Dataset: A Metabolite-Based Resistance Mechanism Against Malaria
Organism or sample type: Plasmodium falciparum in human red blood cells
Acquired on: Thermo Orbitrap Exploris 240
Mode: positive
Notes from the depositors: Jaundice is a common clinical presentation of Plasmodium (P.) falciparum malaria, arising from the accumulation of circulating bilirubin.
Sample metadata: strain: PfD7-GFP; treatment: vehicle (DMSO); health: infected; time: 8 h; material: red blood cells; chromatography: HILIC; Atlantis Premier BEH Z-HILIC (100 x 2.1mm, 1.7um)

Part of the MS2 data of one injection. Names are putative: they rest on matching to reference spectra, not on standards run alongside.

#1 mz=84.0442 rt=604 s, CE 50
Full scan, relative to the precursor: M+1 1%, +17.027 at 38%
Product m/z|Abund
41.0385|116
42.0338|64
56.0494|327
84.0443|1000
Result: Ion formula C4H6NO+; adduct and structure open. Possibly formed in the source.
Peak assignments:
41.0385 = C3H5+
42.0338 = C2H4N+
56.0494 = C3H6N+
84.0443 = C4H6NO+ (precursor)

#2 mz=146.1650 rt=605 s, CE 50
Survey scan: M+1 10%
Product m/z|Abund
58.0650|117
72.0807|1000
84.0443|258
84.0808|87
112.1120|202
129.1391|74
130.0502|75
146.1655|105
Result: Neutral formula C7H19N3 ([M+H]+); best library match spermidine, SMILES NCCCCNCCCN. Class: Organic nitrogen compounds > Organonitrogen compounds.
Peak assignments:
58.0650 = C3H8N+
72.0807 = C4H10N+ (piece *CCCCN)
129.1391 = C7H17N2+
146.1655 = C7H20N3+ (precursor)

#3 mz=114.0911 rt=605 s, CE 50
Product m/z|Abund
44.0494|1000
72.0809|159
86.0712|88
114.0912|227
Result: Ion formula C6H12NO+; adduct and structure open.
Peak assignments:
44.0494 = C2H6N+
72.0809 = C4H10N+
114.0912 = C6H12NO+ (precursor)

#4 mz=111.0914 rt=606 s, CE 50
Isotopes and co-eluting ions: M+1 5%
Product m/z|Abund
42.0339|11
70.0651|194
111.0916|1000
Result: Ion formula C6H11N2+; adduct and structure open.
Peak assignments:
42.0339 = C2H4N+
70.0651 = C4H8N+
111.0916 = C6H11N2+ (precursor)

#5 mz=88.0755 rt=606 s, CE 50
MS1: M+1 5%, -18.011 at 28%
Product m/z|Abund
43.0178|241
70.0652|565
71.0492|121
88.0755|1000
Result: Ion formula C4H10NO+; adduct and structure open. Possibly formed in the source.
Peak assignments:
43.0178 = C2H3O+
70.0652 = C4H8N+
71.0492 = C4H7O+
88.0755 = C4H10NO+ (precursor)

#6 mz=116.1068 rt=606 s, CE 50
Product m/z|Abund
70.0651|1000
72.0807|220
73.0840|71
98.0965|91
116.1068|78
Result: Ion formula C6H14NO+; adduct and structure open.
Peak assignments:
70.0651 = C4H8N+
72.0807 = C4H10N+
98.0965 = C6H12N+
116.1068 = C6H14NO+ (precursor)

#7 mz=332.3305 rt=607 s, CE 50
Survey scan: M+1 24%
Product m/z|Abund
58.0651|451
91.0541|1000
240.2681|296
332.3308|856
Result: Ion formula C23H42N+; adduct and structure open. Class: Benzene and substituted derivatives.
Peak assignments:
58.0651 = C3H8N+
91.0541 = C7H7+
240.2681 = C16H34N+
332.3308 = C23H42N+ (precursor)

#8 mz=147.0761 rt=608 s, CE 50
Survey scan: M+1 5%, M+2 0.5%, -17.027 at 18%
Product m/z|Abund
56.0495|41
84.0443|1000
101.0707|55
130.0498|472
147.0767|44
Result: Neutral formula C5H10N2O3 ([M+H]+); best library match Glutamine, SMILES N=C(O)CCC(N)C(=O)O. Class: Organic acids and derivatives > Carboxylic acids and derivatives.
Peak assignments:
56.0495 = C3H6N+
84.0443 = C4H6NO+
101.0707 = C4H9N2O+
130.0498 = C5H8NO3+
147.0767 = C5H11N2O3+ (precursor)

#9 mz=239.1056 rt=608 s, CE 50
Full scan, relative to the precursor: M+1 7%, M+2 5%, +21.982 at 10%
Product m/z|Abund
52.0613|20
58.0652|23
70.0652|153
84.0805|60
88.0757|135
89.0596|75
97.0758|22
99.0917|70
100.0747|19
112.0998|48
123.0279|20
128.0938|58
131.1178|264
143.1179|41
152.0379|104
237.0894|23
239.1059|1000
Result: Neutral formula C8H18N2O4S ([M+H]+); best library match 4-(2-Hydroxyethyl)-1-piperazineethanesulfonic acid, SMILES O=S(=O)([O-])CCN1CC[NH+](CCO)CC1. (Diazinanes).
Peak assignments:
58.0652 = C3H8N+
70.0652 = C4H8N+
84.0805 = C5H10N+
88.0757 = C4H10NO+
97.0758 = C5H9N2+
99.0917 = C5H11N2+
100.0747 = C5H10NO+
131.1178 = C6H15N2O+
143.1179 = C7H15N2O+
152.0379 = C4H10NO3S+
239.1059 = C8H19N2O4S+ (precursor)

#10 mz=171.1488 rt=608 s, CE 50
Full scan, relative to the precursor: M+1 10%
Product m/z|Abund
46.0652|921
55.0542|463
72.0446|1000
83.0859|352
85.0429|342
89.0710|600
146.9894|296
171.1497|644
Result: C9H18N2O, seen as [M+H]+; assigned to 3-Cyclohexyl-1,1-dimethylurea, CN(C)C(=O)NC1CCCCC1. Class: Organic carbonic acids and derivatives.
Peak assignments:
46.0652 = C2H8N+
55.0542 = C4H7+
72.0446 = C3H6NO+
83.0859 = C6H11+ (piece *C1CCCCC1)
89.0710 = C3H9N2O+
171.1497 = C9H19N2O+ (precursor)
Possible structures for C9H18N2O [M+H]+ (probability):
0.91 3-Cyclohexyl-1,1-dimethylurea, CN(C)C(=O)NC1CCCCC1
0.09 something else

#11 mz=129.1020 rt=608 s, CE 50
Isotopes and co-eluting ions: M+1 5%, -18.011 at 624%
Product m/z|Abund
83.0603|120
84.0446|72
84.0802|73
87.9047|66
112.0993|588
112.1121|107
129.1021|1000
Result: Ion formula C6H13N2O+; adduct and structure open.
Peak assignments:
83.0603 = C4H7N2+
84.0446 = C4H6NO+
84.0802 = C5H10N+
129.1021 = C6H13N2O+ (precursor)
Possible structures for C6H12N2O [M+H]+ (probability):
0.22 1-oxido-4-aza-1-azoniabicyclo[2.2.2]octane, [O-][N+]12CCN(CC1)CC2
0.04 6-hydroxy-1,6-diazabicyclo[3.2.1]octane, ON1CN2CCCC1C2
0.74 something else

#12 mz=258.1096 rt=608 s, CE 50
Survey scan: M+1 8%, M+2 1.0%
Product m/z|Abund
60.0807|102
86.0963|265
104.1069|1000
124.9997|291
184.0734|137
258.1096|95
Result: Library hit: Glycero-3-phosphocholine; C8H20NO6P; [M+H]+; C[N+](C)(C)CCOP(=O)([O-])OCC(O)CO. Compound class: Lipids and lipid-like molecules > Glycerophospholipids.
Peak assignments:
60.0807 = C3H10N+
86.0963 = C5H12N+
104.1069 = C5H14NO+
124.9997 = C2H6O4P+
184.0734 = C5H15NO4P+
258.1096 = C8H21NO6P+ (precursor)

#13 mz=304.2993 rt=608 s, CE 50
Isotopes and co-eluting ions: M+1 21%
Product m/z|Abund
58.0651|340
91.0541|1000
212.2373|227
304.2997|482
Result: [M]+ of C21H38N: Benzododecinium, CCCCCCCCCCCC[N+](C)(C)Cc1ccccc1, or an isomer much like it. Class: Benzene and substituted derivatives.
Peak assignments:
58.0651 = C3H8N+
91.0541 = C7H7+
212.2373 = C14H30N+
304.2997 = C21H38N+ (precursor)
Possible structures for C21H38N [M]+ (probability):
0.97 Benzododecinium, CCCCCCCCCCCC[N+](C)(C)Cc1ccccc1
0.03 something else

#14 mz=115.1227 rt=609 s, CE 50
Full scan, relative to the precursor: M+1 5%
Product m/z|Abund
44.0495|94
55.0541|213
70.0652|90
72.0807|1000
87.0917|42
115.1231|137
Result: C6H15N2+; most likely C6H14N2 as [M+H]+. No structure assigned.
Peak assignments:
44.0495 = C2H6N+
55.0541 = C4H7+
70.0652 = C4H8N+
72.0807 = C4H10N+
87.0917 = C4H11N2+
115.1231 = C6H15N2+ (precursor)
Possible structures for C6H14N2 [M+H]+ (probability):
0.05 2,4,5-trimethylimidazolidine, CC1NC(C)C(C)N1
0.04 2-methyl-1,3-diazepane, CC1NCCCCN1
0.04 N'-ethenylbutane-1,4-diamine, C=CNCCCCN
0.03 2-(aziridin-1-yl)-2-methylpropan-1-amine, CC(C)(CN)N1CC1
0.84 something else

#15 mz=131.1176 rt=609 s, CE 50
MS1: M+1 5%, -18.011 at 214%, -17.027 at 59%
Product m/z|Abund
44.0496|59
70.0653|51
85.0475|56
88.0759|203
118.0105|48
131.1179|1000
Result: Ion formula C6H15N2O+; adduct and structure open. Possibly formed in the source.
Peak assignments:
44.0496 = C2H6N+
70.0653 = C4H8N+
88.0759 = C4H10NO+
131.1179 = C6H15N2O+ (precursor)

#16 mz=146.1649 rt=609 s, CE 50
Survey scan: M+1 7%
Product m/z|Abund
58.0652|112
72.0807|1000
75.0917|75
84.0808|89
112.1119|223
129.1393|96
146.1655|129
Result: Level 2: spermidine | C7H19N3 | [M+H]+ | NCCCCNCCCN. Belongs to Organonitrogen compounds.
Peak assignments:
58.0652 = C3H8N+
72.0807 = C4H10N+ (piece *CCCCN)
75.0917 = C3H11N2+
129.1393 = C7H17N2+
146.1655 = C7H20N3+ (precursor)

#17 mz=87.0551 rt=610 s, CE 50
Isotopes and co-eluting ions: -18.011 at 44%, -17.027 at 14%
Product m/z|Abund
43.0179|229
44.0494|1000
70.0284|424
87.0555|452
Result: C3H7N2O+; most likely C3H6N2O as [M+H]+. No structure assigned.
Peak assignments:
43.0179 = C2H3O+
44.0494 = C2H6N+
70.0284 = C3H4NO+
87.0555 = C3H7N2O+ (precursor)
Possible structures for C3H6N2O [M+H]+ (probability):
0.14 4-aminoazetidin-2-one, NC1CC(=O)N1
0.13 4-methyl-1,3-diazetidin-2-one, CC1NC(=O)N1
0.11 2-Imidazolidinone, O=C1NCCN1
0.62 something else

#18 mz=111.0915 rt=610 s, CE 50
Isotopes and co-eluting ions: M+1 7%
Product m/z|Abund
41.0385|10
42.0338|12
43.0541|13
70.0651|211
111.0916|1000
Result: Ion formula C6H11N2+; adduct and structure open.
Peak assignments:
41.0385 = C3H5+
42.0338 = C2H4N+
43.0541 = C3H7+
70.0651 = C4H8N+
111.0916 = C6H11N2+ (precursor)

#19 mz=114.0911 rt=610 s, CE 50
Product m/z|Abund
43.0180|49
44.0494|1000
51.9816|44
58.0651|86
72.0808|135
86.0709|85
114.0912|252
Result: Ion formula C6H12NO+; adduct and structure open.
Peak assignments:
43.0180 = C2H3O+
44.0494 = C2H6N+
58.0651 = C3H8N+
72.0808 = C4H10N+
114.0912 = C6H12NO+ (precursor)

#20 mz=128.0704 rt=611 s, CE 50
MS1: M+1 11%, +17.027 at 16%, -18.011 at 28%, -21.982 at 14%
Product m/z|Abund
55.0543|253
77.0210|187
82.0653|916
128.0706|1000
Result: Ion formula C6H10NO2+; adduct and structure open.
Peak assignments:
55.0543 = C4H7+
82.0653 = C5H8N+
128.0706 = C6H10NO2+ (precursor)
Possible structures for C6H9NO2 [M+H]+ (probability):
0.19 4-Methylene-proline, C=C1CNC(C(=O)O)C1
0.11 2,3,4,5-tetrahydropyridine-2-carboxylic acid, O=C(O)C1CCCC=N1
0.04 [(2R)-4-methylidenepyrrolidin-2-yl] formate, C=C1CNC(OC=O)C1
0.03 Baikiain, O=C(O)C1CC=CCN1
0.63 something else

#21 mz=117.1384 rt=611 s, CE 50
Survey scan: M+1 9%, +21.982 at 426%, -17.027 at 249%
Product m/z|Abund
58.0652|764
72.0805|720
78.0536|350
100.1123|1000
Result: C6H17N2+; most likely C6H16N2 as [M+H]+. No structure assigned. Class: Organonitrogen compounds.
Peak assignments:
58.0652 = C3H8N+
72.0805 = C4H10N+
100.1123 = C6H14N+

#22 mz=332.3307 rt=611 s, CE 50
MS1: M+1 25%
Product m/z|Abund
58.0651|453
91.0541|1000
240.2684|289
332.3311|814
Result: Ion formula C23H42N+; adduct and structure open. Class: Benzene and substituted derivatives.
Peak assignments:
58.0651 = C3H8N+
91.0541 = C7H7+
240.2684 = C16H34N+
332.3311 = C23H42N+ (precursor)

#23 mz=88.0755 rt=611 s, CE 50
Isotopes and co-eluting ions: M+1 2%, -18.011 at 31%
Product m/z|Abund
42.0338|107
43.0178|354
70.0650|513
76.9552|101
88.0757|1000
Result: C4H10NO+; most likely C4H9NO as [M+H]+. No structure assigned.
Peak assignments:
42.0338 = C2H4N+
43.0178 = C2H3O+
70.0650 = C4H8N+
88.0757 = C4H10NO+ (precursor)
Possible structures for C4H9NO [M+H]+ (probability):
0.10 Dimethylacetamide, CC(=O)N(C)C
0.06 N-ethylacetamide, CCNC(C)=O
0.04 2-(1-Aziridinyl)ethanol, OCCN1CC1
0.80 something else

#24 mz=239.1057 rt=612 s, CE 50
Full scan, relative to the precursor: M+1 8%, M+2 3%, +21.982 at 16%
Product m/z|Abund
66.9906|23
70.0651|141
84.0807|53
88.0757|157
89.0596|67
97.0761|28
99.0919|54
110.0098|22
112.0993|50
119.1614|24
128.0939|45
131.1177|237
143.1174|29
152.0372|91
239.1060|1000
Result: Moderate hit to 4-(2-Hydroxyethyl)-1-piperazineethanesulfonic acid, O=S(=O)([O-])CCN1CC[NH+](CCO)CC1; C8H18N2O4S as [M+H]+. The formula is firmer than the structure. Compound class: Organoheterocyclic compounds / Diazinanes.
Peak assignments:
70.0651 = C4H8N+
84.0807 = C5H10N+
88.0757 = C4H10NO+
97.0761 = C5H9N2+
99.0919 = C5H11N2+
131.1177 = C6H15N2O+
143.1174 = C7H15N2O+
152.0372 = C4H10NO3S+
239.1060 = C8H19N2O4S+ (precursor)

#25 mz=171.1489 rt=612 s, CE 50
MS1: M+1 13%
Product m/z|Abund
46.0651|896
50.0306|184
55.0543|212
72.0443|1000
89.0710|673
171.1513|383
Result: C9H18N2O, seen as [M+H]+; assigned to 3-Cyclohexyl-1,1-dimethylurea, CN(C)C(=O)NC1CCCCC1. Class: Organic carbonic acids and derivatives.
Peak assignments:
46.0651 = C2H8N+
55.0543 = C4H7+
72.0443 = C3H6NO+
89.0710 = C3H9N2O+
Possible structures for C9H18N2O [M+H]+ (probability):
0.91 3-Cyclohexyl-1,1-dimethylurea, CN(C)C(=O)NC1CCCCC1
0.09 something else

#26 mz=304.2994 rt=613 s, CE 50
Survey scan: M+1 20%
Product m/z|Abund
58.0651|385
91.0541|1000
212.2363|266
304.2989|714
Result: [M]+ of C21H38N: Benzododecinium, CCCCCCCCCCCC[N+](C)(C)Cc1ccccc1, or an isomer much like it. Class: Benzene and substituted derivatives.
Peak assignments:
58.0651 = C3H8N+
91.0541 = C7H7+
212.2363 = C14H30N+
304.2989 = C21H38N+ (precursor)
Possible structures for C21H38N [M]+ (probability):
0.97 Benzododecinium, CCCCCCCCCCCC[N+](C)(C)Cc1ccccc1
0.03 something else

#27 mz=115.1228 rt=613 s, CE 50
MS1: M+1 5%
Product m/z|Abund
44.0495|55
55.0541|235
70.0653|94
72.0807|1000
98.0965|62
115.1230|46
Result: C6H15N2+; most likely C6H14N2 as [M+H]+. No structure assigned.
Peak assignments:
44.0495 = C2H6N+
55.0541 = C4H7+
70.0653 = C4H8N+
72.0807 = C4H10N+
98.0965 = C6H12N+
115.1230 = C6H15N2+ (precursor)
Possible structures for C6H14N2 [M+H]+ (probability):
0.05 2,4,5-trimethylimidazolidine, CC1NC(C)C(C)N1
0.04 2-methyl-1,3-diazepane, CC1NCCCCN1
0.04 N'-ethenylbutane-1,4-diamine, C=CNCCCCN
0.03 2-(aziridin-1-yl)-2-methylpropan-1-amine, CC(C)(CN)N1CC1
0.84 something else

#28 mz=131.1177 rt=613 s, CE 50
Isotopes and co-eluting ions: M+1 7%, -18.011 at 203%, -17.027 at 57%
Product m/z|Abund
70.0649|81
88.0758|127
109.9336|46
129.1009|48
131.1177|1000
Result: Ion formula C6H15N2O+; adduct and structure open. Possibly formed in the source.
Peak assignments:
70.0649 = C4H8N+
88.0758 = C4H10NO+
131.1177 = C6H15N2O+ (precursor)

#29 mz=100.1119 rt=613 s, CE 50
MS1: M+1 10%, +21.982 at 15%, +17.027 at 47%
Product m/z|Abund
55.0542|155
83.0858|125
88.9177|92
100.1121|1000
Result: Ion formula C6H14N+; adduct and structure open.
Peak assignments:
55.0542 = C4H7+
83.0858 = C6H11+
100.1121 = C6H14N+ (precursor)
